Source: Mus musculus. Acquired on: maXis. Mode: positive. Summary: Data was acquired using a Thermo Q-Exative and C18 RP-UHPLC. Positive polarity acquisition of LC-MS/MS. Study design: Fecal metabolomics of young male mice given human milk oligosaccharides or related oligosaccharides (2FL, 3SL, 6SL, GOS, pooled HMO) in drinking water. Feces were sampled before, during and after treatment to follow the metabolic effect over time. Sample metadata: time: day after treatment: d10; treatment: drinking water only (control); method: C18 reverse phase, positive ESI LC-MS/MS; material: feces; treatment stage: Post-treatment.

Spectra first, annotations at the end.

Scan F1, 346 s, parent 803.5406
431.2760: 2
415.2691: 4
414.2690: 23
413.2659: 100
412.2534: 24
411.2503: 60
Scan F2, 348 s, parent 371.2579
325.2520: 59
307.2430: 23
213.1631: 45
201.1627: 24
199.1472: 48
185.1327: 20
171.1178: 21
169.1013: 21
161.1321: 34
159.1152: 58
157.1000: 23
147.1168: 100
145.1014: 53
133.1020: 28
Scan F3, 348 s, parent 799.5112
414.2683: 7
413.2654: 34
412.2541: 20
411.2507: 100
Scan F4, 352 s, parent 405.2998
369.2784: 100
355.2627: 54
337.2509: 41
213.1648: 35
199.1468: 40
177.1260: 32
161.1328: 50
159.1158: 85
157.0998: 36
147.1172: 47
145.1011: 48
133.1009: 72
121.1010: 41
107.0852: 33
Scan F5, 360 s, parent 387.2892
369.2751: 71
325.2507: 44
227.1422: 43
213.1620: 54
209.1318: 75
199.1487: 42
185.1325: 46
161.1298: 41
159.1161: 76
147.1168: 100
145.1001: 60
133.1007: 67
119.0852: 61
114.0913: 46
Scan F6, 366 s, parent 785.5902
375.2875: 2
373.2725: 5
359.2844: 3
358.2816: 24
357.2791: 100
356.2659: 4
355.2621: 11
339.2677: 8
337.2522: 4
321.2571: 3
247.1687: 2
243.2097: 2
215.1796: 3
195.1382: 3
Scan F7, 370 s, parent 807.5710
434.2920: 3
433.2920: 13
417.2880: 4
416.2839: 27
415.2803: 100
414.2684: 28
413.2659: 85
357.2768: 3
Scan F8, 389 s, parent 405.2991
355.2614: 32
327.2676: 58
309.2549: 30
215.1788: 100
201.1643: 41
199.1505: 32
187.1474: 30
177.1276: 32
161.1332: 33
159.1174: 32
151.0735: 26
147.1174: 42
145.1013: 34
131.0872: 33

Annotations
F1 (803.5406): The ion is C48H76NaO8+. Class: Steroids and steroid derivatives.
F2 (371.2579): The ion is C24H35O3+. Class: Steroids and steroid derivatives.
Assigned peaks: 133.1020 = C10H13+ | 145.1014 = C11H13+ | 147.1168 = C11H15+ | 157.1000 = C12H13+ | 161.1321 = C12H17+ | 169.1013 = C13H13+ | 185.1327 = C14H17+ | 199.1472 = C15H19+ | 201.1627 = C15H21+ | 213.1631 = C16H21+ | 307.2430 = C23H31+ | 325.2520 = C23H33O+
Chance of each structure for C24H34O3 [M+H]+: CC(CCC(=O)O)C1CCC2C3C=CC4C=CCCC4(C)C3CC(=O)C12C (in silico) 0.10 | 3-Oxo-5beta-chola-8(14),11-dien-24-oic Acid, CC(CCC(=O)O)C1CCC2=C3CCC4CC(=O)CCC4(C)C3C=CC21C 0.04 | none of these 0.86
F3 (799.5112): The ion is C48H72NaO8+. Class: Steroids and steroid derivatives.
F4 (405.2998): The ion is C25H41O4+. Class: Steroids and steroid derivatives.
Assigned peaks: 107.0852 = C8H11+ | 121.1010 = C9H13+ | 133.1009 = C10H13+ | 145.1011 = C11H13+ | 147.1172 = C11H15+ | 157.0998 = C12H13+ | 159.1158 = C12H15+ | 161.1328 = C12H17+ | 177.1260 = C12H17O+ | 199.1468 = C15H19+ | 213.1648 = C16H21+ | 337.2509 = C24H33O+ | 355.2627 = C24H35O2+ | 369.2784 = C25H37O2+
F5 (387.2892): The ion is C25H39O3+. Class: Steroids and steroid derivatives.
Assigned peaks: 119.0852 = C9H11+ | 133.1007 = C10H13+ | 145.1001 = C11H13+ | 147.1168 = C11H15+ | 159.1161 = C12H15+ | 185.1325 = C14H17+ | 199.1487 = C15H19+ | 209.1318 = C16H17+ | 213.1620 = C16H21+ | 227.1422 = C16H19O+ | 325.2507 = C23H33O+
Chance of each structure for C25H42O5 [M+H-2H2O]+: Cholic Acid, Methyl Ester, COC(=O)CCC(C)C1CCC2C3C(O)CC4CC(O)CCC4(C)C3CC(O)C12C 0.10 | CC(CC(=O)OCCO)C1CCC2C3C(O)CC4CC(O)CCC4(C)C3CCC12C 0.06 | none of these 0.84
F6 (785.5902): The ion is C48H81O8+. Class: Steroids and steroid derivatives.
Assigned peaks: 337.2522 = C24H33O+ | 339.2677 = C24H35O+ | 355.2621 = C24H35O2+ | 357.2791 = C24H37O2+ | 373.2725 = C24H37O3+
F7 (807.5710): The ion is C48H80NaO8+. Class: Steroids and steroid derivatives.
Assigned peaks: 415.2803 = C24H40NaO4+
F8 (405.2991): Tentative: methyl (3alpha)-3-hydroxy-12-oxocholan-24-oate (C25H40O4, [M+H]+), COC(=O)CCC(C)C1CCC2C3CCC4CC(O)CCC4(C)C3CC(=O)C12C, or a close isomer. Compound class: Lipids and lipid-like molecules > Steroids and steroid derivatives.
Assigned peaks: 145.1013 = C11H13+ | 147.1174 = C11H15+ | 159.1174 = C12H15+ | 161.1332 = C12H17+ | 187.1474 = C14H19+ | 201.1643 = C15H21+ | 215.1788 = C16H23+ | 309.2549 = C23H33+ | 327.2676 = C23H35O+ | 355.2614 = C24H35O2+
